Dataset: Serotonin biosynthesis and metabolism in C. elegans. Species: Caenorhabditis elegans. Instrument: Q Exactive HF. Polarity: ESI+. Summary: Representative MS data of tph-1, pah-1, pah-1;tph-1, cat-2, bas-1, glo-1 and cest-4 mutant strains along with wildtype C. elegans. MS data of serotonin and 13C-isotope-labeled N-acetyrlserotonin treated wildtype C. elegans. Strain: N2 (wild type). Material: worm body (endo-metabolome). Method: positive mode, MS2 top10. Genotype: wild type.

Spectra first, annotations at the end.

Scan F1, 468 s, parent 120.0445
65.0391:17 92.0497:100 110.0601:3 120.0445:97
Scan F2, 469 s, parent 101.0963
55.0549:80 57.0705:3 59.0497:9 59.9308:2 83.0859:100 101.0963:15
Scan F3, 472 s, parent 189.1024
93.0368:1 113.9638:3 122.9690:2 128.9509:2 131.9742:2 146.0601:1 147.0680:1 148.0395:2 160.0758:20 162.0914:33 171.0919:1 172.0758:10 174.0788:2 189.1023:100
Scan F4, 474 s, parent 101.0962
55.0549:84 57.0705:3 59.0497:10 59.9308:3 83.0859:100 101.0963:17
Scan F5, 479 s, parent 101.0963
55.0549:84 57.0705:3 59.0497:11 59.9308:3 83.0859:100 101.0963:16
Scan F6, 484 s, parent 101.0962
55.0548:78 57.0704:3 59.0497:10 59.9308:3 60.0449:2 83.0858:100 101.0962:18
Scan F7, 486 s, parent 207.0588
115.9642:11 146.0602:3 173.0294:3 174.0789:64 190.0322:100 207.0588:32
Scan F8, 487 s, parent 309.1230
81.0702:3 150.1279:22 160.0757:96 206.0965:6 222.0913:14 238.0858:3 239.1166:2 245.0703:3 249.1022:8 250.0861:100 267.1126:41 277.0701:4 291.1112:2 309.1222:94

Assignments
F1 (120.0445): C7H7NO2, seen as [M+H-H2O]+; assigned to 2-Aminobenzoic acid, Nc1ccccc1C(=O)O.
Peaks: 65.0391: C5H5+ (loss of C2HNO); 92.0497: C6H6N+ (loss of CO); 120.0445: C7H6NO+ precursor
Ranked candidates for C7H7NO2 [M+H-H2O]+: 94% 2-Aminobenzoic acid, Nc1ccccc1C(=O)O; 6% something else
F2 (101.0963): Likely formula C6H12O ([M+H]+, ion C6H13O+).
Peaks: 55.0549: C4H7+ (loss of C2H6O); 59.0497: C3H7O+ (loss of C3H6); 83.0859: C6H11+ (loss of H2O); 101.0963: C6H13O+ precursor
Ranked candidates for C6H12O [M+H]+: 12% Ethyl isopropyl ketone, CCC(=O)C(C)C; 3% Methyl isobutyl ketone, CC(=O)CC(C)C; 85% something else
F3 (189.1024): The ion is C11H13N2O+.
Peaks: 146.0601: C9H8NO+ (loss of C2H5N); 160.0758: C10H10NO+ (loss of CH3N); 162.0914: C10H12NO+ (loss of HCN); 172.0758: C11H10NO+ (loss of NH3); 189.1023: C11H13N2O+ precursor
F4 (101.0962): Likely formula C6H12O ([M+H]+, ion C6H13O+).
Peaks: 55.0549: C4H7+ (loss of C2H6O); 59.0497: C3H7O+ (loss of C3H6); 83.0859: C6H11+ (loss of H2O); 101.0963: C6H13O+ precursor
F5 (101.0963): Likely formula C6H12O ([M+H]+, ion C6H13O+).
Peaks: 55.0549: C4H7+ (loss of C2H6O); 59.0497: C3H7O+ (loss of C3H6); 83.0859: C6H11+ (loss of H2O); 101.0963: C6H13O+ precursor
F6 (101.0962): Likely formula C6H12O ([M+H]+, ion C6H13O+).
Peaks: 55.0548: C4H7+ (loss of C2H6O); 59.0497: C3H7O+ (loss of C3H6); 83.0858: C6H11+ (loss of H2O); 101.0962: C6H13O+ precursor
F7 (207.0588): Likely formula C10H10N2OS ([M+H]+, ion C10H11N2OS+).
Peaks: 174.0789: C10H10N2O+•; 190.0322: C10H8NOS+ (loss of NH3); 207.0588: C10H11N2OS+ precursor
F8 (309.1230): The ion is C18H17N2O3+.
Peaks: 160.0757: C10H10NO+; 206.0965: C15H12N+; 222.0913: C15H12NO+ (loss of C3H5NO2); 249.1022: C16H13N2O+ (loss of C2H4O2); 250.0861: C16H12NO2+ (loss of C2H5NO); 267.1126: C16H15N2O2+ (loss of C2H2O); 309.1222: C18H17N2O3+ precursor
